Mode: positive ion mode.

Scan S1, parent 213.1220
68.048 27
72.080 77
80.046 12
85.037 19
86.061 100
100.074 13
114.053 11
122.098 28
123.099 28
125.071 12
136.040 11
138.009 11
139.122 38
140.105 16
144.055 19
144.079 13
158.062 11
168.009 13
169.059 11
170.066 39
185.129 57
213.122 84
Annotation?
C10H17N2O3+; most likely C10H16N2O3 as [M+H]+. No structure assigned. Class: Carboxylic acids and derivatives. (p = 0.94). RT 0.7 min.
Peak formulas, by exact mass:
- 72.080 C4H10N+
- 86.061 C4H8NO+
- 100.074 C5H10NO+
- 125.071 C6H9N2O+ loss of C4H8O2
- 136.040 C7H6NO2+ loss of C3H11NO
- 139.122 C8H15N2+ loss of C2H2O3
- 140.105 C8H14NO+ loss of C2H3NO2
- 169.059 C7H9N2O3+ loss of C3H8
- 185.129 C9H17N2O2+ loss of CO
- 213.122 C10H17N2O3+ (precursor)
Possible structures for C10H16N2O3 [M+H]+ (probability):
- CC(C)C1NC(=O)C2CC(O)CN2C1=O, p=48%
- CC(C)C1NC(=O)C2C(O)CCN2C1=O, p=6%
- other, p=46%

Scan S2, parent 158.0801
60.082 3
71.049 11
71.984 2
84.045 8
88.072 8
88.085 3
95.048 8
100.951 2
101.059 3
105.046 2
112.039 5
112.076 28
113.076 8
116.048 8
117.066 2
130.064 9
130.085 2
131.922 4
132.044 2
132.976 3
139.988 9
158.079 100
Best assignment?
Composition C7H12NO3+; not identified further. (p = 0.99). RT 0.7 min.
Peak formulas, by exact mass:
- 60.082 C3H10N+ loss of C4H2O3
- 71.049 C4H7O+ loss of C3H5NO2
- 84.045 C4H6NO+ loss of C3H6O2
- 95.048 C6H7O+ loss of CH5NO2
- 101.059 C5H9O2+ loss of C2H3NO
- 112.039 C5H6NO2+ loss of C2H6O
- 112.076 C6H10NO+ loss of CH2O2
- 130.085 C6H12NO2+ loss of CO
- 158.079 C7H12NO3+ (precursor)

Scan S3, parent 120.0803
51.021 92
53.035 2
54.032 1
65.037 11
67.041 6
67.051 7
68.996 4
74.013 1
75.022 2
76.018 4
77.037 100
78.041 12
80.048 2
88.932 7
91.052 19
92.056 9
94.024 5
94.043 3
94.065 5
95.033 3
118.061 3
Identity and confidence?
Composition C8H10N+; not identified further. Class: Benzene and substituted derivatives. (p = 1.00). RT 1.1 min.
Peak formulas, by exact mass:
- 51.021 C4H3+ loss of C4H7N
- 77.037 C6H5+ loss of C2H5N
- 94.065 C6H8N+ loss of C2H2

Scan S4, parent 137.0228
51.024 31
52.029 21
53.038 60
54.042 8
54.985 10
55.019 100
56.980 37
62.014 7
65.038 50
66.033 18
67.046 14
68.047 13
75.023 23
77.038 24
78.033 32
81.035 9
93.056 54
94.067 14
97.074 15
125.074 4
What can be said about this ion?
Composition C7H5O3+; not identified further. (p = 0.90). RT 0.8 min.
Peak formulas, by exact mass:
- 51.024 C4H3+ loss of C3H2O3
- 53.038 C4H5+ loss of C3O3
- 55.019 C3H3O+ loss of C4H2O2
- 65.038 C5H5+ loss of C2O3
Possible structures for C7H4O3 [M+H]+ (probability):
- 1,3-benzodioxol-2-one, O=c1oc2ccccc2o1, p=14%
- furo[3,4-b]pyran-5-one, O=c1occ2occcc1-2, p=4%
- 2-oxabicyclo[4.2.0]octa-1(6),3-diene-5,8-dione, O=C1Cc2c1occc2=O, p=4%
- other, p=78%

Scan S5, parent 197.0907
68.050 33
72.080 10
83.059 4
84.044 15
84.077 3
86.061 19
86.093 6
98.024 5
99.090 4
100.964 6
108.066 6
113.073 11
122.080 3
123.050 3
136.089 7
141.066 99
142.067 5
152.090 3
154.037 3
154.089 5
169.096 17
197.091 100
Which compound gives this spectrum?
Composition C9H13N2O3+; not identified further. (p = 0.99). RT 0.7 min.
Peak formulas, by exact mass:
- 68.050 C4H6N+
- 72.080 C4H10N+
- 83.059 C4H7N2+
- 84.044 C4H6NO+
- 86.061 C4H8NO+
- 98.024 C4H4NO2+ loss of C5H9NO
- 99.090 C5H11N2+ loss of C4H2O3
- 108.066 C3H10NO3+ loss of C6H3N
- 141.066 C6H9N2O2+ loss of C3H4O
- 169.096 C8H13N2O2+ loss of CO
- 197.091 C9H13N2O3+ (precursor)
Possible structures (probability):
- CC=C1NC(=O)C2CC(O)CN2C1=O as [M+H]+ (in silico), p=11%
- O=C1NC(CCO)C(=O)N2CC(O)CC12 as [M+H-H2O]+, p=5%
- other, p=84%

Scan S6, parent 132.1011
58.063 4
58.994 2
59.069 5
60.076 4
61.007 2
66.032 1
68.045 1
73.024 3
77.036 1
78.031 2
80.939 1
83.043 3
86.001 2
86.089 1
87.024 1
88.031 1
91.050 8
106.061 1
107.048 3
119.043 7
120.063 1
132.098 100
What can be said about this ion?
Unassigned. RT 0.9 min.

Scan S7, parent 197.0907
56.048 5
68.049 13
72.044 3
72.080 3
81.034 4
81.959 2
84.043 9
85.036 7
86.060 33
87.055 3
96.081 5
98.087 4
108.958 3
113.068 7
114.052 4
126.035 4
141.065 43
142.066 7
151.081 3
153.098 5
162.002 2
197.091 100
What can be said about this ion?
Composition C9H13N2O3+; not identified further. (p = 0.99). RT 0.7 min.
Peak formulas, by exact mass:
- 68.049 C4H6N+
- 72.044 C3H6NO+
- 72.080 C4H10N+
- 81.034 C5H5O+
- 84.043 C4H6NO+
- 86.060 C4H8NO+
- 87.055 C3H7N2O+
- 96.081 C6H10N+
- 141.065 C6H9N2O2+ loss of C3H4O
- 197.091 C9H13N2O3+ (precursor)
Possible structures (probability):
- CC=C1NC(=O)C2CC(O)CN2C1=O as [M+H]+ (in silico), p=11%
- O=C1NC(CCO)C(=O)N2CC(O)CC12 as [M+H-H2O]+, p=5%
- other, p=84%

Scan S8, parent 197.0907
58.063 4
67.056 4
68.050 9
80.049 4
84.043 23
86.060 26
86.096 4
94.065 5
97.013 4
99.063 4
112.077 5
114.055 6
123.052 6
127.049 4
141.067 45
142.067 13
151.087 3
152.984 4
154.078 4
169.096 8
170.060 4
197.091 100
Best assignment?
Composition C9H13N2O3+; not identified further. (p = 0.99). RT 0.7 min.
Peak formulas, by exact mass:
- 67.056 C5H7+
- 68.050 C4H6N+
- 80.049 C5H6N+
- 84.043 C4H6NO+
- 86.060 C4H8NO+
- 94.065 C6H8N+
- 114.055 C5H8NO2+ loss of C4H5NO
- 127.049 C5H7N2O2+ loss of C4H6O
- 141.067 C6H9N2O2+ loss of C3H4O
- 151.087 C8H11N2O+ loss of CH2O2
- 169.096 C8H13N2O2+ loss of CO
- 197.091 C9H13N2O3+ (precursor)
Possible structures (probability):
- CC=C1NC(=O)C2CC(O)CN2C1=O as [M+H]+ (in silico), p=11%
- O=C1NC(CCO)C(=O)N2CC(O)CC12 as [M+H-H2O]+, p=5%
- other, p=84%

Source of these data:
Species: Antarctic bacteria
MS platform: Agilent QTOF
Run details: treatment: untreated control; medium: YEME
Data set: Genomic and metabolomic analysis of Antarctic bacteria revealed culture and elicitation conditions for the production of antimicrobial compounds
